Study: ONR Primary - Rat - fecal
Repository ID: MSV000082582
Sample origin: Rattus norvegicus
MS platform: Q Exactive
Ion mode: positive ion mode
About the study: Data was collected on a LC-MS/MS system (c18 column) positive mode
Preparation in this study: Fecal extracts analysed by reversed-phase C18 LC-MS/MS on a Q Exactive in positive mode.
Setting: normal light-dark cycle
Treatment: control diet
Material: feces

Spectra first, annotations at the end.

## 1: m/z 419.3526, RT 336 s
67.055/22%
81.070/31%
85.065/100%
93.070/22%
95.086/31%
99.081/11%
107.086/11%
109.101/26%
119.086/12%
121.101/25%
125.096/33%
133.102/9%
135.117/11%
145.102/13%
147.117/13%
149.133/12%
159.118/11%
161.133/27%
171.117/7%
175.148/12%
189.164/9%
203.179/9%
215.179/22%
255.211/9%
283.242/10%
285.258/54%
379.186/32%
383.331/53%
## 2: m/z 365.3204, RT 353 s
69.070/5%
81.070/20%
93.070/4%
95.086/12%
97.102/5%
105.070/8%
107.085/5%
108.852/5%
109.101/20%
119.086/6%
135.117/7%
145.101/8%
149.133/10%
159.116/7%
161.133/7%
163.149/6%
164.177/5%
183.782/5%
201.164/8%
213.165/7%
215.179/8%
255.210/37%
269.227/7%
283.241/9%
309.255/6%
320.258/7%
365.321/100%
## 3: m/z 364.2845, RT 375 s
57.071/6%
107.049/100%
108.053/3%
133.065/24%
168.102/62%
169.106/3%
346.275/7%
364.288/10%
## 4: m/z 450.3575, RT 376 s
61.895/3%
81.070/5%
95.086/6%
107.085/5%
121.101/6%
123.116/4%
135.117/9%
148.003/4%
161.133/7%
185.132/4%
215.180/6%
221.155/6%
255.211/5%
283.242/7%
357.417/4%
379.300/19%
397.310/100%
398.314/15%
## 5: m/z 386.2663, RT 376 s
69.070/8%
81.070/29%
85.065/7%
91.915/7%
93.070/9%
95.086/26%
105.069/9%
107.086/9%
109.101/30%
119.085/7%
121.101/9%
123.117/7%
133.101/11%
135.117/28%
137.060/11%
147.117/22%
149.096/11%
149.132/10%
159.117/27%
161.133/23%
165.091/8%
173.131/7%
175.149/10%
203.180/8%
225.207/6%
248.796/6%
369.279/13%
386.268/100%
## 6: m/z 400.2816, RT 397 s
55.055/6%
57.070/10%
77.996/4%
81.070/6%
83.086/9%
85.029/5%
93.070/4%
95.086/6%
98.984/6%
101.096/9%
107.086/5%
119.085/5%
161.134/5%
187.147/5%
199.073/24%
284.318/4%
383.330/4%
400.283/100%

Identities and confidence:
1 (419.3526): Composition C27H47O3+; not identified further. Likely class: Steroids and steroid derivatives.
Peak assignments: m/z 67.055 C5H7+; m/z 81.070 C6H9+; m/z 85.065 C5H9O+; m/z 93.070 C7H9+; m/z 95.086 C7H11+; m/z 99.081 C6H11O+; m/z 107.086 C8H11+; m/z 109.101 C8H13+; m/z 119.086 C9H11+; m/z 121.101 C9H13+; m/z 125.096 C8H13O+; m/z 133.102 C10H13+; m/z 135.117 C10H15+; m/z 145.102 C11H13+; m/z 147.117 C11H15+; m/z 149.133 C11H17+; m/z 159.118 C12H15+; m/z 161.133 C12H17+; m/z 171.117 C13H15+; m/z 175.148 C13H19+; m/z 189.164 C14H21+; m/z 203.179 C15H23+; m/z 215.179 C16H23+; m/z 285.258 C21H33+ (C6H14O3 lost); m/z 383.331 C27H43O+ (2 H2O lost)
2 (365.3204): Composition C27H41+; not identified further. Likely class: Steroids and steroid derivatives.
Peak assignments: m/z 69.070 C5H9+; m/z 81.070 C6H9+; m/z 93.070 C7H9+; m/z 95.086 C7H11+; m/z 97.102 C7H13+; m/z 105.070 C8H9+; m/z 107.085 C8H11+; m/z 109.101 C8H13+; m/z 119.086 C9H11+; m/z 135.117 C10H15+; m/z 145.101 C11H13+; m/z 149.133 C11H17+; m/z 159.116 C12H15+; m/z 161.133 C12H17+; m/z 163.149 C12H19+; m/z 201.164 C15H21+ (C12H20 lost); m/z 215.179 C16H23+ (C11H18 lost); m/z 255.210 C19H27+ (C8H14 lost); m/z 269.227 C20H29+ (C7H12 lost); m/z 283.241 C21H31+ (C6H10 lost); m/z 365.321 C27H41+ (precursor)
3 (364.2845): Likely formula C22H37NO3 ([M+H]+, ion C22H38NO3+). Likely class: Benzene and substituted derivatives.
Peak assignments: m/z 57.071 C4H9+; m/z 107.049 C7H7O+; m/z 133.065 C9H9O+; m/z 168.102 C9H14NO2+ (C13H24O lost); m/z 346.275 C22H36NO2+ (H2O lost); m/z 364.288 C22H38NO3+ (precursor)
Candidates for C22H37NO3 [M+H]+, with the chance of each: CCCCCCCCCCCCC(=O)NC(CO)Cc1ccc(O)cc1 (in silico), p=0.23; not listed, p=0.77
4 (450.3575): Likely formula C27H44O4 ([M+NH4]+, ion C27H48NO4+). Likely class: Steroids and steroid derivatives.
Peak assignments: m/z 81.070 C6H9+; m/z 95.086 C7H11+; m/z 107.085 C8H11+; m/z 121.101 C9H13+; m/z 123.116 C9H15+; m/z 135.117 C10H15+; m/z 161.133 C12H17+; m/z 215.180 C16H23+; m/z 221.155 C14H21O2+; m/z 379.300 C27H39O+ (H9NO3 lost); m/z 397.310 C27H41O2+ (2 H2O + NH3 lost)
Candidates for C27H44O4 [M+NH4]+, with the chance of each: 3beta,7alpha-Dihydroxy-5-cholestenoate, CC(CCCC(C)C1CCC2C3C(O)C=C4CC(O)CCC4(C)C3CCC12C)C(=O)O, p=0.24; CC12CCC3C(C(CCCCCCCC(=O)O)CC4CC(=O)CCC43C)C1CCC2O, p=0.05; not listed, p=0.71
5 (386.2663): Likely formula C22H37NO3 ([M+Na]+, ion C22H37NNaO3+). Likely class: Benzene and substituted derivatives. Another ion of the same compound would help confirm this.
Peak assignments: m/z 69.070 C5H9+; m/z 81.070 C6H9+; m/z 85.065 C5H9O+; m/z 93.070 C7H9+; m/z 95.086 C7H11+; m/z 105.069 C8H9+; m/z 107.086 C8H11+; m/z 109.101 C8H13+; m/z 119.085 C9H11+; m/z 121.101 C9H13+; m/z 123.117 C9H15+; m/z 133.101 C10H13+; m/z 135.117 C10H15+; m/z 137.060 C8H9O2+; m/z 147.117 C11H15+; m/z 149.096 C10H13O+; m/z 149.132 C11H17+; m/z 159.117 C12H15+; m/z 161.133 C12H17+; m/z 165.091 C10H13O2+; m/z 175.149 C13H19+; m/z 203.180 C15H23+ (C7H14NNaO3 lost); m/z 386.268 C22H37NNaO3+ (precursor)
6 (400.2816): Likely formula C23H39NO3 ([M+Na]+, ion C23H39NNaO3+). Likely class: Benzene and substituted derivatives. Another ion of the same compound would help confirm this.
Peak assignments: m/z 55.055 C4H7+; m/z 57.070 C4H9+; m/z 77.996 C2HNNaO+; m/z 81.070 C6H9+; m/z 83.086 C6H11+; m/z 85.029 C4H5O2+; m/z 93.070 C7H9+; m/z 95.086 C7H11+; m/z 101.096 C6H13O+; m/z 107.086 C8H11+; m/z 119.085 C9H11+; m/z 199.073 C11H12NaO2+; m/z 400.283 C23H39NNaO3+ (precursor)
